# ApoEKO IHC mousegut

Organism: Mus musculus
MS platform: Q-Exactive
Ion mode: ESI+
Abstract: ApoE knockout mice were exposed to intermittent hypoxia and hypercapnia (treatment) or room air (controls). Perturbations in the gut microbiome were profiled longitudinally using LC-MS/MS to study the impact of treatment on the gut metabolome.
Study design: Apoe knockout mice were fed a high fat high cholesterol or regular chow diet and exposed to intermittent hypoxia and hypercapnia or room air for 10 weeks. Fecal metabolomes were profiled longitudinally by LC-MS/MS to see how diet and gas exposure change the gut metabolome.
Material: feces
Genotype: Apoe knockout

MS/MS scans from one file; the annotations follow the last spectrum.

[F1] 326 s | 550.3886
60.081 = 5.46 = C3H10N+,
86.097 = 18.90 = C5H12N+,
104.107 = 85.01 = C5H14NO+,
105.110 = 3.60,
112.112 = 1.32,
125.000 = 6.67 = C2H6O4P+,
184.074 = 100.00 = C5H15NO4P+,
185.077 = 4.94,
258.110 = 1.37,
532.378 = 2.37,
550.389 = 5.99 = C28H57NO7P+ precursor
[F2] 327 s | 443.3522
69.070 = 5.52 = C5H9+,
81.070 = 13.98 = C6H9+,
83.086 = 3.63,
95.086 = 11.00 = C7H11+,
109.101 = 8.53 = C8H13+,
123.117 = 6.17 = C9H15+,
149.096 = 8.76 = C10H13O+,
163.112 = 7.73 = C11H15O+,
165.091 = 100.00 = C10H13O2+,
166.095 = 9.97,
177.091 = 7.01 = C11H13O2+,
191.107 = 6.06 = C12H15O2+,
205.123 = 11.31 = C13H17O2+,
443.353 = 5.26 = C29H47O3+ precursor
[F3] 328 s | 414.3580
57.070 = 1.46,
60.081 = 11.85 = C3H10N+,
81.070 = 1.68,
85.029 = 100.00 = C4H5O2+,
86.032 = 4.46,
95.086 = 2.19,
97.101 = 1.51,
109.101 = 1.86,
144.102 = 2.54,
159.092 = 1.70,
188.071 = 4.53,
205.098 = 1.41,
355.284 = 4.06 = C21H39O4+ loss of C3H9N,
414.358 = 33.40 = C24H48NO4+ precursor
[F4] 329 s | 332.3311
57.070 = 1.82,
58.066 = 21.80 = C3H8N+,
71.086 = 1.20,
91.054 = 58.84 = C7H7+,
92.058 = 4.07,
95.086 = 0.89,
109.102 = 1.13,
119.086 = 2.36 = C9H11+,
240.269 = 29.52 = C16H34N+ loss of C7H8,
241.272 = 4.96,
269.191 = 1.57,
287.201 = 1.28,
315.196 = 1.39,
332.331 = 100.00 = C23H42N+ precursor
[F5] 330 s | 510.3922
60.081 = 3.97 = C3H10N+,
81.070 = 1.78,
86.097 = 11.59 = C5H12N+,
95.086 = 1.91,
104.107 = 100.00 = C5H14NO+,
105.111 = 5.63,
109.101 = 1.57,
125.000 = 5.88 = C2H6O4P+,
142.027 = 4.33,
165.091 = 3.73,
184.074 = 21.72 = C5H15NO4P+,
339.290 = 2.17,
387.289 = 1.58,
510.393 = 10.35 = C26H57NO6P+ precursor
[F6] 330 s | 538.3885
60.081 = 5.26 = C3H10N+,
71.086 = 1.40,
86.097 = 18.52 = C5H12N+,
104.107 = 85.11 = C5H14NO+,
105.111 = 4.64,
125.000 = 7.11 = C2H6O4P+,
184.074 = 100.00 = C5H15NO4P+,
185.077 = 5.25,
264.269 = 6.44 = C18H34N+,
282.279 = 3.08,
355.321 = 1.66,
520.378 = 3.86,
521.381 = 1.16,
538.389 = 8.58 = C27H57NO7P+ precursor
[F7] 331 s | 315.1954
57.070 = 13.23 = C4H9+,
71.086 = 11.44 = C5H11+,
76.040 = 28.30,
81.070 = 13.16 = C6H9+,
95.086 = 14.27 = C7H11+,
109.102 = 11.50 = C8H13+,
147.081 = 11.42 = C10H11O+,
149.096 = 11.72 = C10H13O+,
187.112 = 100.00 = C13H15O+,
188.116 = 14.95,
199.112 = 11.98 = C14H15O+,
269.190 = 30.54 = C19H25O+ loss of CH2O2,
271.206 = 14.43 = C19H27O+ loss of CO2,
315.196 = 69.34 = C20H27O3+ precursor
[F8] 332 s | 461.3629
69.070 = 7.68 = C5H9+,
81.070 = 12.85 = C6H9+,
83.086 = 5.65 = C6H11+,
95.086 = 10.85 = C7H11+,
109.101 = 8.34 = C8H13+,
123.117 = 5.41 = C9H15+,
149.096 = 6.46 = C10H13O+,
165.091 = 100.00 = C10H13O2+,
166.095 = 9.34,
177.091 = 5.23 = C11H13O2+,
179.071 = 7.88 = C10H11O3+,
205.123 = 11.73 = C13H17O2+,
443.352 = 5.26 = C29H47O3+ loss of H2O,
444.359 = 5.65

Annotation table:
F1 (550.3886): Level 3: LPC 20:1 | C28H56NO7P | [M+H]+.
F2 (443.3522): Ion formula C29H47O3+; adduct and structure open.
F3 (414.3580): Fragments are those of a acylcarnitine. Mass fits CAR 17:0, C24H47NO4, as [M+H]+. The spectrum gives chain length, not branching or attachment site.
F4 (332.3311): Benzyl-dimethyl-tetradecylammonium, CCCCCCCCCCCCCC[N+](C)(C)Cc1ccccc1 or a close isomer (C23H42N, [M]+). Likely class: Benzene and substituted derivatives. Confidence 0.96.
Chance of each structure for C23H42N [M]+: 96% Benzyl-dimethyl-tetradecylammonium, CCCCCCCCCCCCCC[N+](C)(C)Cc1ccccc1; 4% other
F5 (510.3922): C26H56NO6P, seen as [M+H]+: LPC O-18:0.
F6 (538.3885): Lipid: LPC 19:0 (C27H56NO7P, [M+H]+).
F7 (315.1954): Ion formula C20H27O3+; adduct and structure open. Confidence 0.97.
F8 (461.3629): Ion formula C29H49O4+; adduct and structure open. Likely class: Prenol lipids.
